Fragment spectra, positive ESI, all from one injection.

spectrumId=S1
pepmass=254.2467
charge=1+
96.079 = 0.124 (C6H10N+)
97.087 = 0.112
98.094 = 0.046 (C6H12N+)
110.095 = 0.313 (C7H12N+)
122.095 = 0.057 (C8H12N+)
124.111 = 0.128 (C8H14N+)
236.237 = 1.000 (C16H30N+ loss of H2O)
237.240 = 0.197
254.247 = 0.251 (C16H32NO+ precursor)
Result: Ion formula C16H32NO+; adduct and structure open. Elutes at 7.1 min.

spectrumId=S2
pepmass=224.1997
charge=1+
95.048 = 0.090 (C6H7O+)
95.083 = 0.114 (C7H11+)
96.079 = 0.289 (C6H10N+)
96.935 = 0.045
97.062 = 0.063
97.966 = 0.053
101.939 = 0.056
103.055 = 0.059
105.045 = 0.049
105.069 = 0.123 (C8H9+)
106.064 = 0.068 (C7H8N+)
108.079 = 0.077 (C7H10N+)
109.085 = 0.054
109.100 = 0.162 (C8H13+)
111.079 = 0.101 (C7H11O+)
120.041 = 0.055
122.095 = 0.142 (C8H12N+)
123.077 = 0.076
123.101 = 0.096
124.074 = 0.070 (C7H10NO+)
124.111 = 1.000 (C8H14N+)
125.115 = 0.106
126.093 = 0.046
128.935 = 0.052
134.096 = 0.049
136.110 = 0.168 (C9H14N+ loss of C5H12O)
137.096 = 0.197 (C9H13O+ loss of C5H13N)
148.112 = 0.074
149.117 = 0.054
165.053 = 0.090
206.191 = 0.543 (C14H24N+ loss of H2O)
207.173 = 0.158 (C14H23O+ loss of NH3)
207.193 = 0.132
208.180 = 0.046
208.203 = 0.065
224.203 = 0.208
Result: Ion C14H26NO+, likely [M+H]+ of C14H25NO; structure open. Elutes at 5.9 min.

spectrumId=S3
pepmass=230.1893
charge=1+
95.084 = 0.081 (C7H11+)
98.095 = 0.090 (C6H12N+)
106.064 = 0.144 (C7H8N+)
117.056 = 0.590
118.064 = 0.369 (C8H8N+)
119.069 = 0.077
120.077 = 0.036
130.064 = 0.348 (C9H8N+)
131.070 = 0.150
132.079 = 0.206 (C9H10N+ loss of C7H14)
133.088 = 0.034
134.094 = 0.045 (C9H12N+ loss of C7H12)
144.079 = 0.217 (C10H10N+ loss of C6H14)
145.085 = 0.067
146.095 = 0.102 (C10H12N+ loss of C6H12)
148.111 = 0.034 (C10H14N+ loss of C6H10)
158.095 = 0.054 (C11H12N+ loss of C5H12)
160.112 = 0.049 (C11H14N+ loss of C5H10)
208.208 = 0.032
230.190 = 1.000 (C16H24N+ precursor)
Result: Ion formula C16H24N+; adduct and structure open. Elutes at 6.4 min.

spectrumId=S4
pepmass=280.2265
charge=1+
95.084 = 0.174 (C7H11+)
96.079 = 0.520 (C6H10N+)
106.064 = 0.076 (C7H8N+)
117.056 = 0.092
118.063 = 0.128 (C8H8N+)
120.079 = 0.154 (C8H10N+)
122.059 = 0.313 (C7H8NO+)
122.095 = 0.135 (C8H12N+)
130.064 = 0.060 (C9H8N+)
132.079 = 0.073 (C9H10N+)
144.079 = 0.041 (C10H10N+)
146.095 = 0.058 (C10H12N+)
244.205 = 1.000 (C17H26N+ loss of 2 H2O)
245.209 = 0.189
246.219 = 0.041
262.216 = 0.260 (C17H28NO+ loss of H2O)
280.226 = 0.057 (C17H30NO2+ precursor)
Result: Ion C17H30NO2+, likely [M+H]+ of C17H29NO2; structure open. Elutes at 7.0 min.

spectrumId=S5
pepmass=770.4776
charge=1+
171.150 = 0.052
199.143 = 0.095 (C10H19N2O2+)
217.134 = 0.044 (C13H17N2O+)
245.128 = 0.055
279.169 = 0.045
376.222 = 0.094
473.275 = 1.000
474.279 = 0.258
475.282 = 0.045
572.344 = 0.074
770.481 = 0.135 (C40H64N7O8+ precursor)
Result: Ion C40H64N7O8+, likely [M+H]+ of C40H63N7O8; structure open. Class: Polypeptides. Elutes at 6.4 min.
Structure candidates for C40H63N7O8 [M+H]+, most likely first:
CC(C)CC(NC(=O)C(Cc1ccccc1)NC(=O)C1CCCN1C(=O)C1CCCN1C(=O)C(NC(=O)C(NC(=O)C(N)C(C)C)C(C)C)C(C)C)C(=O)O (in silico): 0.15
other: 0.85

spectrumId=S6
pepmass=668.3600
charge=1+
120.079 = 0.080 (C8H10N+)
129.101 = 0.129 (C6H13N2O+)
136.074 = 0.087 (C8H10NO+)
161.095 = 0.048 (C11H13O+)
167.084 = 0.053 (C13H11+)
184.107 = 0.104 (C8H14N3O2+)
187.107 = 0.055 (C8H15N2O3+)
195.076 = 0.061 (C9H11N2O3+)
197.127 = 0.050 (C10H17N2O2+)
201.122 = 0.080 (C9H17N2O3+)
202.106 = 0.059
212.102 = 0.704 (C9H14N3O3+)
213.107 = 0.111
213.163 = 0.058 (C16H21+)
215.138 = 0.047 (C10H19N2O3+)
229.154 = 1.000
230.157 = 0.102
235.141 = 0.086 (C13H19N2O2+)
241.120 = 0.047
243.136 = 0.045 (C16H19O2+)
244.129 = 0.131
245.114 = 0.090
258.144 = 0.164
309.148 = 0.051
314.172 = 0.090
326.207 = 0.143
327.167 = 0.062 (C19H23N2O3+)
343.196 = 0.059
424.221 = 0.054
440.250 = 0.929
441.251 = 0.161
548.914 = 0.166
549.918 = 0.110
554.903 = 0.059
651.333 = 0.053 (C30H47N6O10+ loss of NH3)
668.359 = 0.148 (C30H50N7O10+ precursor)
Result: Ion C30H50N7O10+, likely [M+H]+ of C30H49N7O10; structure open. Class: Peptidomimetics. Elutes at 4.9 min.

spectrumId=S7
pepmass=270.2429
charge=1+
95.084 = 0.241 (C7H11+)
96.079 = 1.000 (C6H10N+)
97.083 = 0.062
98.094 = 0.095 (C6H12N+)
122.095 = 0.135 (C8H12N+)
124.110 = 0.074 (C8H14N+)
232.206 = 0.065
234.221 = 0.056 (C16H28N+ loss of 2 H2O)
235.206 = 0.042 (C16H27O+ loss of H2O + NH3)
250.217 = 0.053
252.231 = 0.093 (C16H30NO+ loss of H2O)
268.226 = 0.096
Result: Ion C16H32NO2+, likely [M+H]+ of C16H31NO2; structure open. Elutes at 6.5 min.

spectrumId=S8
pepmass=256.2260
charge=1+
95.083 = 0.151 (C7H11+)
96.080 = 0.076 (C6H10N+)
97.099 = 0.095 (C7H13+)
98.094 = 1.000 (C6H12N+)
99.097 = 0.064
100.073 = 0.059 (C5H10NO+)
109.098 = 0.065
110.058 = 0.131 (C6H8NO+)
110.094 = 0.065 (C7H12N+)
111.061 = 0.064
111.079 = 0.046 (C7H11O+)
121.100 = 0.046 (C9H13+)
122.095 = 0.099 (C8H12N+)
123.116 = 0.100 (C9H15+)
124.111 = 0.590 (C8H14N+)
125.114 = 0.078
126.090 = 0.132 (C7H12NO+)
134.097 = 0.060 (C9H12N+)
136.110 = 0.051 (C9H14N+)
137.095 = 0.070 (C9H13O+)
139.084 = 0.353
140.088 = 0.484
141.089 = 0.065
144.079 = 0.055
149.117 = 0.042
154.063 = 0.049
181.076 = 0.142
209.069 = 0.076
218.191 = 0.053
220.205 = 0.572 (C15H26N+ loss of 2 H2O)
221.190 = 0.331 (C15H25O+ loss of H2O + NH3)
227.080 = 0.087
234.222 = 0.050
238.216 = 0.626 (C15H28NO+ loss of H2O)
239.218 = 0.115
256.226 = 0.354 (C15H30NO2+ precursor)
Result: Ion C15H30NO2+, likely [M+H]+ of C15H29NO2; structure open. Elutes at 6.6 min.

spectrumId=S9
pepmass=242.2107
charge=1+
95.048 = 0.045 (C6H7O+)
96.079 = 0.093 (C6H10N+)
98.095 = 1.000 (C6H12N+)
99.098 = 0.063
100.073 = 0.058 (C5H10NO+)
107.084 = 0.040 (C8H11+)
109.100 = 0.280 (C8H13+)
110.096 = 0.062 (C7H12N+)
120.080 = 0.060 (C8H10N+)
122.095 = 0.073 (C8H12N+)
124.111 = 0.562 (C8H14N+)
125.114 = 0.044
126.090 = 0.108 (C7H12NO+)
134.095 = 0.093
137.095 = 0.068
148.111 = 0.044
204.174 = 0.101
206.190 = 0.534 (C14H24N+ loss of 2 H2O)
207.174 = 0.278 (C14H23O+ loss of H2O + NH3)
207.193 = 0.097
224.201 = 0.472 (C14H26NO+ loss of H2O)
225.203 = 0.062
242.211 = 0.311 (C14H28NO2+ precursor)
Result: Ion C14H28NO2+, likely [M+H]+ of C14H27NO2; structure open. Elutes at 5.9 min.

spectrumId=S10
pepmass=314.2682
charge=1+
95.083 = 0.347 (C7H11+)
96.078 = 0.153 (C6H10N+)
98.095 = 1.000 (C6H12N+)
105.068 = 0.058 (C8H9+)
107.083 = 0.047 (C8H11+)
110.094 = 0.070 (C7H12N+)
120.079 = 0.040 (C8H10N+)
121.100 = 0.053 (C9H13+)
122.095 = 0.070 (C8H12N+)
124.074 = 0.115 (C7H10NO+)
124.111 = 0.708 (C8H14N+)
125.114 = 0.062
126.090 = 0.170 (C7H12NO+)
129.101 = 0.091
134.096 = 0.153 (C9H12N+)
136.111 = 0.126 (C9H14N+)
137.131 = 0.086 (C10H17+)
150.126 = 0.181 (C10H16N+)
151.111 = 0.088 (C10H15O+)
152.106 = 0.152 (C9H14NO+)
154.122 = 0.104 (C9H16NO+)
155.142 = 0.045 (C10H19O+)
163.147 = 0.063 (C12H19+)
168.139 = 0.041 (C10H18NO+)
170.117 = 0.059 (C9H16NO2+)
181.159 = 0.047 (C12H21O+)
260.236 = 0.076 (C18H30N+ loss of 3 H2O)
278.247 = 0.368 (C18H32NO+ loss of 2 H2O)
279.250 = 0.081
296.257 = 0.773 (C18H34NO2+ loss of H2O)
297.261 = 0.148
314.269 = 0.648 (C18H36NO3+ precursor)
Result: Ion C18H36NO3+, likely [M+H]+ of C18H35NO3; structure open. Elutes at 6.9 min.

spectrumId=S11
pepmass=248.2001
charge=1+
106.063 = 0.095 (C7H8N+)
117.055 = 0.399
118.063 = 1.000 (C8H8N+)
119.069 = 0.144
120.079 = 0.496 (C8H10N+)
121.083 = 0.052
122.095 = 0.074 (C8H12N+)
124.110 = 0.156 (C8H14N+)
130.064 = 0.258 (C9H8N+)
131.071 = 0.092
132.079 = 0.118 (C9H10N+)
144.080 = 0.076
145.088 = 0.044
146.095 = 0.052 (C10H12N+)
230.189 = 0.627 (C16H24N+ loss of H2O)
231.193 = 0.108
234.221 = 0.056
248.201 = 0.053 (C16H26NO+ precursor)
Result: Ion formula C16H26NO+; adduct and structure open. Elutes at 7.1 min.

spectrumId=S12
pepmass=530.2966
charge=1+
120.079 = 0.065 (C8H10N+)
127.085 = 0.209 (C6H11N2O+)
155.080 = 0.332 (C7H11N2O2+)
229.154 = 1.000
230.158 = 0.119
284.138 = 0.040
302.150 = 0.083 (C16H20N3O3+)
376.223 = 0.062
530.297 = 0.107 (C27H40N5O6+ precursor)
Result: Ion C27H40N5O6+, likely [M+H]+ of C27H39N5O6; structure open. Class: Polypeptides. Elutes at 5.5 min.
Structure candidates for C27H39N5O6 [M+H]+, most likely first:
CCC(C)C(NC(=O)C1CCCN1C(=O)C(Cc1ccccc1)NC(=O)C1CCCN1C(=O)CN)C(=O)O: 0.49
CC(C)CC(NC(=O)C1CCCN1C(=O)C(Cc1ccccc1)NC(=O)C1CCCN1C(=O)CN)C(=O)O: 0.21
other: 0.30

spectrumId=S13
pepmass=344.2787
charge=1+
95.084 = 0.180 (C7H11+)
96.079 = 0.831 (C6H10N+)
97.063 = 0.046 (C6H9O+)
98.094 = 0.041 (C6H12N+)
105.067 = 0.063 (C8H9+)
107.084 = 0.053 (C8H11+)
116.068 = 0.045 (C5H10NO2+)
121.101 = 0.076 (C9H13+)
122.095 = 1.000 (C8H12N+)
123.097 = 0.066
124.075 = 0.149 (C7H10NO+)
125.076 = 0.052
128.106 = 0.206 (C7H14NO+)
129.101 = 0.283
132.079 = 0.044 (C9H10N+)
134.094 = 0.052 (C9H12N+)
137.131 = 0.043 (C10H17+)
156.101 = 0.040 (C8H14NO2+)
170.151 = 0.044 (C10H20NO+)
172.117 = 0.062
198.148 = 0.171 (C11H20NO2+)
204.068 = 0.211
226.142 = 0.112
264.234 = 0.071
276.231 = 0.092 (C18H30NO+ loss of CH8O3)
294.242 = 0.180 (C18H32NO2+ loss of CH6O2)
312.253 = 0.367 (C18H34NO3+ loss of CH4O)
313.257 = 0.060
326.267 = 0.066 (C19H36NO3+ loss of H2O)
342.208 = 0.071
344.276 = 0.062 (C19H38NO4+ precursor)
Result: Ion formula C19H38NO4+; adduct and structure open. Elutes at 6.7 min.

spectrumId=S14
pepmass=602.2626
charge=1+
116.069 = 0.443 (C5H10NO2+)
120.079 = 0.085 (C8H10N+)
136.074 = 0.062 (C8H10NO+)
155.080 = 0.047 (C7H11N2O2+)
167.081 = 0.172 (C8H11N2O2+)
183.150 = 0.067
199.144 = 0.045
217.133 = 1.000
218.137 = 0.121
229.154 = 0.062
230.113 = 0.258
243.077 = 0.064
244.130 = 0.048 (C15H18NO2+)
245.128 = 0.469
246.131 = 0.081
257.095 = 0.052
263.139 = 0.152
337.222 = 0.048
340.132 = 0.434
341.136 = 0.072
360.191 = 0.372
361.194 = 0.064
365.218 = 0.056
459.205 = 0.205
460.208 = 0.046
487.202 = 0.170
Result: Ion C29H40N5O7S+, likely [M+H]+ of C29H39N5O7S; structure open. Elutes at 5.7 min.
Structure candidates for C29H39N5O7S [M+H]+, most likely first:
CSCCC(NC(=O)C1CCC(=O)N1)C(=O)N1CCCC1C(=O)NC(Cc1ccccc1)C(=O)N1CCCC1C(=O)O (in silico): 0.22
other: 0.78

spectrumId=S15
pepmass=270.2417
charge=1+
95.084 = 0.353 (C7H11+)
96.079 = 0.314 (C6H10N+)
98.095 = 1.000 (C6H12N+)
99.098 = 0.054
100.074 = 0.086 (C5H10NO+)
109.099 = 0.043 (C8H13+)
110.095 = 0.064 (C7H12N+)
111.079 = 0.056 (C7H11O+)
122.095 = 0.122 (C8H12N+)
124.111 = 0.739 (C8H14N+)
125.114 = 0.063
126.090 = 0.137 (C7H12NO+)
134.095 = 0.073 (C9H12N+)
136.111 = 0.054 (C9H14N+)
137.095 = 0.121 (C9H13O+)
232.206 = 0.076
234.221 = 0.662 (C16H28N+ loss of 2 H2O)
235.205 = 0.372 (C16H27O+ loss of H2O + NH3)
236.209 = 0.057
252.232 = 0.715 (C16H30NO+ loss of H2O)
253.235 = 0.112
270.242 = 0.337 (C16H32NO2+ precursor)
Result: Ion formula C16H32NO2+; adduct and structure open. Elutes at 7.1 min.

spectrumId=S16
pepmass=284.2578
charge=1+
95.083 = 0.365 (C7H11+)
96.079 = 1.000 (C6H10N+)
97.082 = 0.107
98.095 = 0.173 (C6H12N+)
100.074 = 0.045 (C5H10NO+)
108.079 = 0.137 (C7H10N+)
109.100 = 0.062 (C8H13+)
110.095 = 0.043 (C7H12N+)
114.090 = 0.050 (C6H12NO+)
122.095 = 0.214 (C8H12N+)
124.111 = 0.203 (C8H14N+)
125.095 = 0.258 (C8H13O+)
140.105 = 0.055 (C8H14NO+)
208.205 = 0.050 (C14H26N+ loss of C3H8O2)
223.205 = 0.048 (C15H27O+ loss of C2H7NO)
234.221 = 0.848 (C16H28N+ loss of CH6O2)
235.205 = 0.188 (C16H27O+ loss of CH7NO)
235.223 = 0.143
244.205 = 0.062
246.221 = 0.074
252.232 = 0.527 (C16H30NO+ loss of CH4O)
253.235 = 0.063
264.232 = 0.046
266.247 = 0.101 (C17H32NO+ loss of H2O)
270.242 = 0.177 (C16H32NO2+ loss of CH2)
282.242 = 0.150
284.258 = 0.111 (C17H34NO2+ precursor)
Result: Ion C17H34NO2+, likely [M+H]+ of C17H33NO2; structure open. Elutes at 7.1 min.

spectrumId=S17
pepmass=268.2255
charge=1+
95.084 = 0.238 (C7H11+)
96.079 = 1.000 (C6H10N+)
97.082 = 0.067
122.095 = 0.094 (C8H12N+)
232.205 = 0.064 (C16H26N+ loss of 2 H2O)
250.216 = 0.057 (C16H28NO+ loss of H2O)
268.227 = 0.105 (C16H30NO2+ precursor)
Result: Ion formula C16H30NO2+; adduct and structure open. Elutes at 6.2 min.

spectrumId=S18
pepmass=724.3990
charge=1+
116.069 = 0.116 (C5H10NO2+)
120.080 = 0.097 (C8H10N+)
136.075 = 0.089 (C8H10NO+)
155.081 = 0.162 (C7H11N2O2+)
183.148 = 0.268 (C10H19N2O+)
185.161 = 0.063
192.113 = 0.072
195.114 = 0.068 (C15H15+)
200.139 = 0.068
211.145 = 0.205 (C16H19+)
213.124 = 0.064 (C15H17O+)
215.138 = 0.073 (C10H19N2O3+)
217.133 = 0.271 (C13H17N2O+)
218.139 = 0.070
229.154 = 0.256
240.170 = 0.070
244.130 = 0.064
245.127 = 0.283 (C14H17N2O2+)
252.136 = 0.212
268.166 = 0.063 (C18H22NO+)
300.154 = 0.064
314.172 = 0.074
326.206 = 0.157
337.222 = 0.711
338.226 = 0.185
360.191 = 0.136
365.218 = 0.833
366.222 = 0.239
399.202 = 0.078
431.233 = 0.068
480.282 = 1.000
481.284 = 0.201
609.338 = 0.202
610.339 = 0.078
627.339 = 0.087
724.403 = 0.803 (C37H54N7O8+ precursor)
Result: Ion C37H54N7O8+, likely [M+H]+ of C37H53N7O8; structure open. Class: Polypeptides. Elutes at 5.5 min.
Structure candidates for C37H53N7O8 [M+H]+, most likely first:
CCC(C)C(NC(=O)C1CCCN1C(=O)CNC(=O)C1CCCN1C(=O)C(Cc1ccccc1)NC(=O)C1CCCN1)C(=O)N1CCCC1C(=O)O (in silico): 0.15
CC(C)CC(NC(=O)C1CCCN1C(=O)CNC(=O)C1CCCN1C(=O)C(Cc1ccccc1)NC(=O)C1CCCN1)C(=O)N1CCCC1C(=O)O (in silico): 0.03
other: 0.82

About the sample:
Organism: Xenorhabdus
MS platform: impact
Preparation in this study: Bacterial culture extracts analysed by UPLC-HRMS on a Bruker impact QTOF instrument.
Project: Xenorhabdus Photorhabdus GoetheUni
